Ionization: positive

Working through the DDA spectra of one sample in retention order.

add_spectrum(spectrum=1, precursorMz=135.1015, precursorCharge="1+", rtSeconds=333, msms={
    79.0543: 88,
    84.9597: 268,
    89.0598: (999, "C4H9O2+ (loss of C2H6O)"),
    91.0548: 47,
    93.0700: 58,
    96.9950: 70,
    102.9703: 60,
    103.0393: 141,
    107.0490: 95,
    107.0857: 210,
    117.0910: (82, "C6H13O2+ (loss of H2O)"),
    133.0571: 158,
    135.1014: (62, "C6H15O3+ precursor")
})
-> Likely formula C6H14O3 ([M+H]+, ion C6H15O3+). Likely class: Organooxygen compounds.
Possible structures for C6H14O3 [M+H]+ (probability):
- 2-(2-Ethoxyethoxy)ethanol, CCOCCOCCO, p=44%
- none of these, p=56%

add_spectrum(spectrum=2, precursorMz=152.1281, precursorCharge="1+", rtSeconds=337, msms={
    88.0041: 126,
    89.0595: (41, "C4H9O2+ (loss of C2H9NO)"),
    97.0095: 76,
    115.9642: 50,
    117.0910: (999, "C6H13O2+ (loss of H2O + NH3)"),
    118.0462: 101,
    124.0753: 48,
    129.0201: 47,
    135.1015: (342, "C6H15O3+ (loss of NH3)")
})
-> Likely formula C6H14O3 ([M+NH4]+, ion C6H18NO3+).
Possible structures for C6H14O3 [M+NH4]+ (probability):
- Trimethylolpropane, CCC(CO)(CO)CO, p=13%
- 1,1'-oxydi-2-propanol, CC(O)COCC(C)O, p=13%
- 3-(3-hydroxypropoxy)propan-1-ol, OCCCOCCCO, p=3%
- none of these, p=71%

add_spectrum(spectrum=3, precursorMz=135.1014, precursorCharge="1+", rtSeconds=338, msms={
    75.0444: (71, "C3H7O2+ (loss of C3H8O)"),
    77.0599: (91, "C3H9O2+ (loss of C3H6O)"),
    79.0544: 250,
    81.0699: (95, "C6H9+ (loss of 3 H2O)"),
    84.9599: 350,
    89.0596: (999, "C4H9O2+ (loss of C2H6O)"),
    91.0539: 70,
    93.0697: 97,
    95.0498: 56,
    96.9948: 65,
    107.0490: 122,
    107.0854: 398,
    112.9665: 63,
    117.0910: (125, "C6H13O2+ (loss of H2O)"),
    133.0571: 85
})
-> Likely formula C6H14O3 ([M+H]+, ion C6H15O3+).
Possible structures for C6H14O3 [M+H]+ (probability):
- 2-(2-Ethoxyethoxy)ethanol, CCOCCOCCO, p=44%
- none of these, p=56%

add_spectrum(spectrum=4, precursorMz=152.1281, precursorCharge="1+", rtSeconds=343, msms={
    88.0044: 147,
    97.0094: 82,
    100.0139: 45,
    115.9638: 55,
    117.0909: (999, "C6H13O2+ (loss of H2O + NH3)"),
    118.0462: 108,
    124.0756: 42,
    129.0201: 54,
    135.1015: (328, "C6H15O3+ (loss of NH3)")
})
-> Likely formula C6H14O3 ([M+NH4]+, ion C6H18NO3+).
Possible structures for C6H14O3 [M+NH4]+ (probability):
- Trimethylolpropane, CCC(CO)(CO)CO, p=13%
- 1,1'-oxydi-2-propanol, CC(O)COCC(C)O, p=13%
- 3-(3-hydroxypropoxy)propan-1-ol, OCCCOCCCO, p=3%
- none of these, p=71%

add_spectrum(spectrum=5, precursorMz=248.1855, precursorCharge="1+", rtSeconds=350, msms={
    84.9598: 64,
    85.0648: (559, "C5H9O+ (loss of C7H17NO3)"),
    95.0861: (55, "C7H11+ (loss of C5H15NO4)"),
    107.0853: (76, "C8H11+ (loss of C4H15NO4)"),
    109.0648: (102, "C7H9O+ (loss of C5H17NO3)"),
    121.1008: (156, "C9H13+ (loss of C3H13NO4)"),
    125.0957: (69, "C8H13O+ (loss of C4H13NO3)"),
    139.1122: (54, "C9H15O+ (loss of C3H11NO3)"),
    149.0963: (221, "C10H13O+ (loss of C2H13NO3)"),
    161.9610: 59,
    167.1069: (999, "C10H15O2+ (loss of C2H11NO2)"),
    185.1175: (340, "C10H17O3+ (loss of C2H9NO)"),
    230.1195: 50,
    230.1530: 51,
    237.9084: 81
})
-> Ion formula C12H26NO4+; adduct and structure open.

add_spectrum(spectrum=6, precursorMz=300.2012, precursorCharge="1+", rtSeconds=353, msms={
    89.0597: (999, "C4H9O2+ (*CCOCCO)"),
    133.0858: (569, "C6H13O3+ (*CCOCCOCCO)"),
    177.1120: 207,
    195.1223: (41, "C8H19O5+ (*OCCOCCOCCOCCO)"),
    283.1747: (517, "C12H27O7+ (loss of NH3)")
})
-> Hexaethylene glycol, OCCOCCOCCOCCOCCOCCO; C12H26O7, [M+NH4]+. No standard was run.
Possible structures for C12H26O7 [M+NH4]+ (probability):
- Hexaethylene glycol, OCCOCCOCCOCCOCCOCCO, p=95%
- none of these, p=5%

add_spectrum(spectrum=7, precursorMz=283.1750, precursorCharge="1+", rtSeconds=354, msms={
    89.0597: (999, "C4H9O2+ (*CCOCCO)"),
    95.0856: 48,
    133.0859: (455, "C6H13O3+ (*CCOCCOCCO)"),
    177.1124: (97, "C8H17O4+ (*CCOCCOCCOCCO)"),
    283.1758: (47, "C12H27O7+ precursor")
})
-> [M+H]+, C12H26O7, OCCOCCOCCOCCOCCOCCO, Hexaethylene glycol [level 2]. Class: Organooxygen compounds. Co-elutes with 6, which gives this ion as a fragment: possibly formed in the source.

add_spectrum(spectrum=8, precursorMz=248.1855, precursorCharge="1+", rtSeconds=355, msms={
    85.0649: (582, "C5H9O+ (loss of C7H17NO3)"),
    107.0853: (72, "C8H11+ (loss of C4H15NO4)"),
    109.0647: (146, "C7H9O+ (loss of C5H17NO3)"),
    121.1012: (172, "C9H13+ (loss of C3H13NO4)"),
    125.0957: (122, "C8H13O+ (loss of C4H13NO3)"),
    139.1119: (121, "C9H15O+ (loss of C3H11NO3)"),
    149.0962: (174, "C10H13O+ (loss of C2H13NO3)"),
    167.1068: (999, "C10H15O2+ (loss of C2H11NO2)"),
    185.1170: (270, "C10H17O3+ (loss of C2H9NO)"),
    230.1542: 246,
    237.9089: 68,
    248.1865: (47, "C12H26NO4+ precursor")
})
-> Likely formula C12H22O4 ([M+NH4]+, ion C12H26NO4+).

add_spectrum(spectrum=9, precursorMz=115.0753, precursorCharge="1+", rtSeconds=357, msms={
    85.0648: (99, "C5H9O+ (loss of CH2O)"),
    87.0076: 61,
    87.0440: (55, "C4H7O2+ (loss of C2H4)"),
    88.9685: 43,
    97.0648: (803, "C6H9O+ (loss of H2O)"),
    115.0753: (999, "C6H11O2+ precursor")
})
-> Likely formula C6H10O2 ([M+H]+, ion C6H11O2+).
Possible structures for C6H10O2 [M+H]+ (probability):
- Caprolactone, O=C1CCCCCO1, p=17%
- 3-hexenoic acid, CCC=CCC(=O)O, p=7%
- Cyclopentanecarboxylic acid, O=C(O)C1CCCC1, p=4%
- 5-Hexanolide, CC1CCCC(=O)O1, p=4%
- none of these, p=68%

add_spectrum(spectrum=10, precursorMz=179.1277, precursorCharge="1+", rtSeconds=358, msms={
    87.0441: (696, "C4H7O2+ (loss of C4H12O2)"),
    89.0597: (999, "C4H9O2+ (loss of C4H10O2)"),
    107.0703: (989, "C4H11O3+ (loss of C4H8O)"),
    119.0703: (99, "C5H11O3+ (loss of C3H8O)"),
    179.1276: (66, "C8H19O4+ precursor")
})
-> Likely formula C8H18O4 ([M+H]+, ion C8H19O4+).
Possible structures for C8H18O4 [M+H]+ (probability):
- 4-[2-(2-hydroxyethoxy)ethoxy]butan-2-ol, CC(O)CCOCCOCCO, p=28%
- none of these, p=72%

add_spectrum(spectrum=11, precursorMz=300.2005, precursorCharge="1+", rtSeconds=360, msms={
    89.0597: (999, "C4H9O2+ (*CCOCCO)"),
    133.0858: (639, "C6H13O3+ (*CCOCCOCCO)"),
    177.1122: 160,
    195.1230: (57, "C8H19O5+ (*OCCOCCOCCOCCO)"),
    283.1745: (472, "C12H27O7+ (loss of NH3)")
})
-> Hexaethylene glycol, OCCOCCOCCOCCOCCOCCO; C12H26O7, [M+NH4]+. No standard was run. Likely class: Organooxygen compounds.
Possible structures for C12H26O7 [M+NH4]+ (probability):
- Hexaethylene glycol, OCCOCCOCCOCCOCCOCCO, p=95%
- none of these, p=5%

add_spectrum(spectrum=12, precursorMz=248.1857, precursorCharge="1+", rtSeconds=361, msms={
    85.0649: (496, "C5H9O+ (loss of C7H17NO3)"),
    107.0855: (158, "C8H11+ (loss of C4H15NO4)"),
    109.0646: (92, "C7H9O+ (loss of C5H17NO3)"),
    121.1012: (128, "C9H13+ (loss of C3H13NO4)"),
    125.0962: (80, "C8H13O+ (loss of C4H13NO3)"),
    139.1117: (97, "C9H15O+ (loss of C3H11NO3)"),
    149.0963: (146, "C10H13O+ (loss of C2H13NO3)"),
    167.1066: (999, "C10H15O2+ (loss of C2H11NO2)"),
    185.1170: (265, "C10H17O3+ (loss of C2H9NO)"),
    230.1542: 98,
    237.9066: 43,
    248.1873: (43, "C12H26NO4+ precursor")
})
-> Likely formula C12H22O4 ([M+NH4]+, ion C12H26NO4+).

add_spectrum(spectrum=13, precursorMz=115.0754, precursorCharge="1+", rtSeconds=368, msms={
    80.0578: 40,
    87.0077: 35,
    87.0441: (48, "C4H7O2+ (loss of C2H4)"),
    88.9683: 37,
    97.0648: (652, "C6H9O+ (loss of H2O)"),
    115.0754: (999, "C6H11O2+ precursor")
})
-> Likely formula C6H10O2 ([M+H]+, ion C6H11O2+).
Possible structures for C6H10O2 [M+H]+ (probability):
- 3-hexenoic acid, CCC=CCC(=O)O, p=19%
- 5-Hexanolide, CC1CCCC(=O)O1, p=6%
- Hexane-2,5-dione, CC(=O)CCC(C)=O, p=6%
- 4-Methyl-2-pentenoic acid, CC(C)C=CC(=O)O, p=5%
- Cyclopentanecarboxylic acid, O=C(O)C1CCCC1, p=4%
- none of these, p=60%

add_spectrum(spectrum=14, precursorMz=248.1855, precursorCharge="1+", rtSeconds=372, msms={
    79.0542: (43, "C6H7+ (loss of C6H19NO4)"),
    82.0279: 44,
    85.0649: (475, "C5H9O+ (loss of C7H17NO3)"),
    90.9473: 55,
    107.0852: (69, "C8H11+ (loss of C4H15NO4)"),
    109.0652: (81, "C7H9O+ (loss of C5H17NO3)"),
    121.1008: (72, "C9H13+ (loss of C3H13NO4)"),
    139.1121: (49, "C9H15O+ (loss of C3H11NO3)"),
    142.9797: 54,
    149.0964: (165, "C10H13O+ (loss of C2H13NO3)"),
    167.1066: (999, "C10H15O2+ (loss of C2H11NO2)"),
    172.0755: 41,
    185.1175: (329, "C10H17O3+ (loss of C2H9NO)"),
    230.1555: 71,
    237.9077: 75
})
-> Ion formula C12H26NO4+; adduct and structure open.

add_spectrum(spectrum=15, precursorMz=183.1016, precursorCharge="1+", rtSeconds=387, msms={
    79.0544: (62, "C6H7+ (loss of C4H8O3)"),
    81.0700: (145, "C6H9+ (loss of C4H6O3)"),
    83.0493: (45, "C5H7O+ (loss of C5H8O2)"),
    93.0699: (340, "C7H9+ (loss of C3H6O3)"),
    95.0491: (125, "C6H7O+ (loss of C4H8O2)"),
    95.0855: (462, "C7H11+ (loss of C3H4O3)"),
    97.0648: (347, "C6H9O+ (loss of C4H6O2)"),
    99.0440: (799, "C5H7O2+ (loss of C5H8O)"),
    101.0599: (54, "C5H9O2+ (loss of C5H6O)"),
    105.0697: (49, "C8H9+ (loss of C2H6O3)"),
    109.0647: (63, "C7H9O+ (loss of C3H6O2)"),
    109.1011: (231, "C8H13+ (loss of C2H2O3)"),
    111.0806: (42, "C7H11O+ (loss of C3H4O2)"),
    113.9637: 301,
    119.0855: (249, "C9H11+ (loss of CH2O2 + H2O)"),
    123.0442: (69, "C7H7O2+ (loss of C3H8O)"),
    123.0804: (729, "C8H11O+ (loss of C2H4O2)"),
    125.0597: (999, "C7H9O2+ (loss of C3H6O)"),
    127.0754: (150, "C7H11O2+ (loss of C3H4O)"),
    131.9742: 136,
    137.0961: (669, "C9H13O+ (loss of CH2O2)"),
    141.0908: (149, "C8H13O2+ (loss of C2H2O)"),
    141.9589: 50,
    147.0804: (268, "C10H11O+ (loss of 2 H2O)"),
    155.1066: (345, "C9H15O2+ (loss of CO)"),
    159.9690: 59,
    165.0911: (850, "C10H13O2+ (loss of H2O)"),
    183.1023: (508, "C10H15O3+ precursor")
})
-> Ion formula C10H15O3+; adduct and structure open.

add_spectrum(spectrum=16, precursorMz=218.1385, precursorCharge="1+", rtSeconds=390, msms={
    99.0440: (272, "C5H7O2+ (loss of C5H13NO2)"),
    123.0804: (56, "C8H11O+ (loss of C2H9NO3)"),
    127.0754: (62, "C7H11O2+ (loss of C3H9NO2)"),
    129.0909: (81, "C7H13O2+ (loss of C3H7NO2)"),
    137.0961: (58, "C9H13O+ (loss of CH7NO3)"),
    155.1066: (127, "C9H15O2+ (loss of CH5NO2)"),
    165.0910: (230, "C10H13O2+ (loss of 2 H2O + NH3)"),
    183.1015: (999, "C10H15O3+ (loss of H2O + NH3)")
})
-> Ion formula C10H20NO4+; adduct and structure open.

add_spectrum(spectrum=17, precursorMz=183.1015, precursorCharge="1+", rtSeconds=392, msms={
    79.0544: (44, "C6H7+ (loss of C4H8O3)"),
    81.0700: (143, "C6H9+ (loss of C4H6O3)"),
    93.0699: (322, "C7H9+ (loss of C3H6O3)"),
    95.0491: (74, "C6H7O+ (loss of C4H8O2)"),
    95.0855: (367, "C7H11+ (loss of C3H4O3)"),
    97.0648: (356, "C6H9O+ (loss of C4H6O2)"),
    99.0440: (905, "C5H7O2+ (loss of C5H8O)"),
    101.0597: (48, "C5H9O2+ (loss of C5H6O)"),
    105.0699: (44, "C8H9+ (loss of C2H6O3)"),
    109.0649: (43, "C7H9O+ (loss of C3H6O2)"),
    109.1012: (235, "C8H13+ (loss of C2H2O3)"),
    113.9637: 79,
    119.0855: (226, "C9H11+ (loss of CH2O2 + H2O)"),
    123.0804: (614, "C8H11O+ (loss of C2H4O2)"),
    125.0597: (999, "C7H9O2+ (loss of C3H6O)"),
    127.0753: (172, "C7H11O2+ (loss of C3H4O)"),
    137.0960: (700, "C9H13O+ (loss of CH2O2)"),
    141.0909: (138, "C8H13O2+ (loss of C2H2O)"),
    147.0804: (267, "C10H11O+ (loss of 2 H2O)"),
    155.1066: (356, "C9H15O2+ (loss of CO)"),
    165.0910: (891, "C10H13O2+ (loss of H2O)"),
    183.1016: (597, "C10H15O3+ precursor")
})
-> Ion formula C10H15O3+; adduct and structure open.

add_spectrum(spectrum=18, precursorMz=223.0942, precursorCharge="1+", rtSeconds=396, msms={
    89.0597: (149, "C4H9O2+ (loss of C6H7NaO2)"),
    95.0856: (7, "C7H11+ (loss of C3H5NaO4)"),
    99.0440: (10, "C5H7O2+ (loss of C5H9NaO2)"),
    103.0389: (6, "C4H7O3+ (loss of C6H9NaO)"),
    103.0754: (42, "C5H11O2+ (loss of C5H5NaO2)"),
    109.0650: (9, "C7H9O+ (loss of C3H7NaO3)"),
    117.0908: (104, "C6H13O2+ (loss of C4H3NaO2)"),
    118.0861: 6,
    119.0852: (7, "C9H11+ (loss of CH5NaO4)"),
    123.0808: (8, "C8H11O+ (loss of C2H5NaO3)"),
    133.0861: (41, "C6H13O3+ (loss of C4H3NaO)"),
    135.0805: (9, "C9H11O+ (loss of CH5NaO3)"),
    147.1013: (9, "C7H15O3+ (loss of C3HNaO)"),
    149.0233: 10,
    159.1166: 7,
    163.1114: 11,
    176.9798: 35,
    182.1153: 41,
    187.1122: 8,
    199.9967: 38,
    205.0844: (18, "C10H14NaO3+ (loss of H2O)"),
    205.1220: 9,
    223.0943: (999, "C10H16NaO4+ precursor")
})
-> Likely formula C10H16O4 ([M+Na]+, ion C10H16NaO4+). Another ion of the same compound would help confirm this.

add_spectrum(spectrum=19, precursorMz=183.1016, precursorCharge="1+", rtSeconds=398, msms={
    81.0700: (218, "C6H9+ (loss of C4H6O3)"),
    83.0491: (60, "C5H7O+ (loss of C5H8O2)"),
    91.0542: (52, "C7H7+ (loss of C3H8O3)"),
    93.0699: (466, "C7H9+ (loss of C3H6O3)"),
    95.0491: (156, "C6H7O+ (loss of C4H8O2)"),
    95.0855: (719, "C7H11+ (loss of C3H4O3)"),
    97.0648: (410, "C6H9O+ (loss of C4H6O2)"),
    99.0441: (566, "C5H7O2+ (loss of C5H8O)"),
    101.0596: (58, "C5H9O2+ (loss of C5H6O)"),
    105.0700: (91, "C8H9+ (loss of C2H6O3)"),
    109.0650: (69, "C7H9O+ (loss of C3H6O2)"),
    109.1012: (302, "C8H13+ (loss of C2H2O3)"),
    113.9637: 467,
    119.0856: (419, "C9H11+ (loss of CH2O2 + H2O)"),
    123.0441: (85, "C7H7O2+ (loss of C3H8O)"),
    123.0804: (825, "C8H11O+ (loss of C2H4O2)"),
    125.0597: (986, "C7H9O2+ (loss of C3H6O)"),
    127.0754: (120, "C7H11O2+ (loss of C3H4O)"),
    131.9742: 215,
    137.0961: (821, "C9H13O+ (loss of CH2O2)"),
    141.0911: (112, "C8H13O2+ (loss of C2H2O)"),
    141.9585: 71,
    147.0805: (289, "C10H11O+ (loss of 2 H2O)"),
    155.1066: (213, "C9H15O2+ (loss of CO)"),
    159.9692: 103,
    160.0041: 84,
    165.0911: (999, "C10H13O2+ (loss of H2O)"),
    183.1024: (501, "C10H15O3+ precursor")
})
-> Ion formula C10H15O3+; adduct and structure open.

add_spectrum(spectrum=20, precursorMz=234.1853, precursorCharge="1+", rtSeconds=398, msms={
    160.1122: (177, "C11H14N+ (loss of C4H10O)"),
    216.1749: (999, "C15H22N+ (loss of H2O)"),
    234.1853: (440, "C15H24NO+ precursor")
})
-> Likely formula C15H23NO ([M+H]+, ion C15H24NO+).
Possible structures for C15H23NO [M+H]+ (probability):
- Cananodine, Cc1ccc2c(n1)CC(C(C)(C)O)CCC2C, p=10%
- none of these, p=90%
